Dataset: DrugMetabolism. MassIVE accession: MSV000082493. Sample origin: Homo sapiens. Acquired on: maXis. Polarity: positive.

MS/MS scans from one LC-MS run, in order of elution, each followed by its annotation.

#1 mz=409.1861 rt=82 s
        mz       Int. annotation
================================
   132.081       0.05  C9H10N+
   170.063       0.10
   188.026       0.04
   188.069       0.73 C11H10NO2+
   189.069       0.03
   189.085       0.05 C7H13N2O4+
   205.096       1.00 C11H13N2O2+
   206.096       0.11 C15H12N+
   207.109       0.07 C6H15N4O4+
-> Ion formula C22H25N4O4+; adduct and structure open.

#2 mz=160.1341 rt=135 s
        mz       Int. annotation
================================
   114.126       1.00 C7H16N+ (CH2O2 lost)
   117.933       0.04
   125.958       0.11
   127.045       0.10
   131.973       0.09
   141.958       0.07
   160.131       0.26 C8H18NO2+ precursor
-> Ion formula C8H18NO2+; adduct and structure open.

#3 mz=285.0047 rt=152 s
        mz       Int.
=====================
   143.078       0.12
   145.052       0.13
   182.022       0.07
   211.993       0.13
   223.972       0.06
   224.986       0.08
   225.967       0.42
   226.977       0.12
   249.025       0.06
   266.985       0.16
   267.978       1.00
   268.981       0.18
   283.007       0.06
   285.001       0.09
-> Formula only (level 4): ion C11H7N2NaO4P+; adduct uncertain.

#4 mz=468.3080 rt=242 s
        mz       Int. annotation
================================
   104.107       0.32 C5H14NO+
   159.028       0.09
   177.162       0.11  C13H21+
   184.075       1.00 C12H10NO+
   190.167       0.09
   291.223       0.10
   311.149       0.08
   329.274       0.08
   339.815       0.08
   386.473       0.12
   390.885       0.08
   402.296       0.09
   427.135       0.08
   468.307       0.53 C22H47NO7P+ precursor
-> Level 3: LPC 14:0 | C22H46NO7P | [M+H]+.

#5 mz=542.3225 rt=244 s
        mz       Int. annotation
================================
    86.096       0.11  C5H12N+
   104.053       0.17
   104.107       0.31 C5H14NO+
   149.016       0.11
   184.072       0.63 C5H15NO4P+
   198.182       0.11 C12H24NO+
   199.051       0.11 C9H12O3P+
   410.150       0.12
   429.338       0.11
   433.299       0.11
   481.231       0.10
   519.268       0.11
   540.308       0.11
   542.330       1.00
-> LPC 20:5, C28H48NO7P, [M+H]+; lysophosphatidylcholine by its class-specific fragments. The chain is known only by its carbons and double bonds.

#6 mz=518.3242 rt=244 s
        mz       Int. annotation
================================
   104.106       0.32 C5H14NO+
   124.998       0.11 C2H6O4P+
   184.070       0.88
   268.948       0.11
   321.275       0.15 C21H37O2+ (C5H12NO5P lost)
   431.253       0.14 C22H40O6P+ (C4H9NO lost)
   449.255       0.17
   457.159       0.11
   467.262       0.25
   472.506       0.10
   473.977       0.10
   477.255       0.11
   495.266       0.28
   518.329       1.00
-> lysophosphatidylcholine; LPC 18:3; C26H48NO7P; [M+H]+.

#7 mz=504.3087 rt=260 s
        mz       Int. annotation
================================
   124.112       0.10  C8H14N+
   135.122       0.09
   193.163       0.10
   216.065       0.08 C12H10NO3+
   289.253       0.08 C20H33O+
   353.161       0.08
   363.285       1.00 C23H39O3+ (C2H8NO4P lost)
   364.294       0.21 C19H43NO3P+ (C6H4O4 lost)
   378.979       0.08
   384.971       0.08
   391.259       0.08 C20H40O5P+ (C5H7NO2 lost)
   465.939       0.09
   486.298       0.15 C25H45NO6P+ (H2O lost)
   502.282       0.10
-> Level 3: LPE 20:3 | C25H46NO7P | [M+H]+.

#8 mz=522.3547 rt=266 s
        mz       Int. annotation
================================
   104.104       0.08
   142.935       0.07
   184.072       0.91 C5H15NO4P+
   185.078       0.19
   199.040       0.07
   293.014       0.07
   329.202       0.07
   389.048       0.09
   415.188       0.09
   445.274       0.07
   446.270       0.08
   459.209       0.07
   520.347       0.10
   522.356       1.00 C26H53NO7P+ precursor
-> Ion formula C26H53NO7P+; adduct and structure open.

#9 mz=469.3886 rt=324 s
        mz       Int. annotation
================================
    85.027       0.10  C4H5O2+
    97.100       0.11   C7H13+
   263.238       0.07 C18H31O+
   291.231       0.34
   292.232       0.09
   349.345       0.21 C24H45O+ (C4H8O4 lost)
   367.359       0.17 C24H47O2+ (C4H6O3 lost)
   397.347       0.13 C28H45O+ (H8O4 lost)
   415.359       1.00 C28H47O2+ (3 H2O lost)
   416.363       0.27
   433.369       0.96 C28H49O3+ (2 H2O lost)
   434.370       0.21
   451.379       0.08 C28H51O4+ (H2O lost)
   469.389       0.09 C28H53O5+ precursor
-> Tentative composition C28H53O5+.
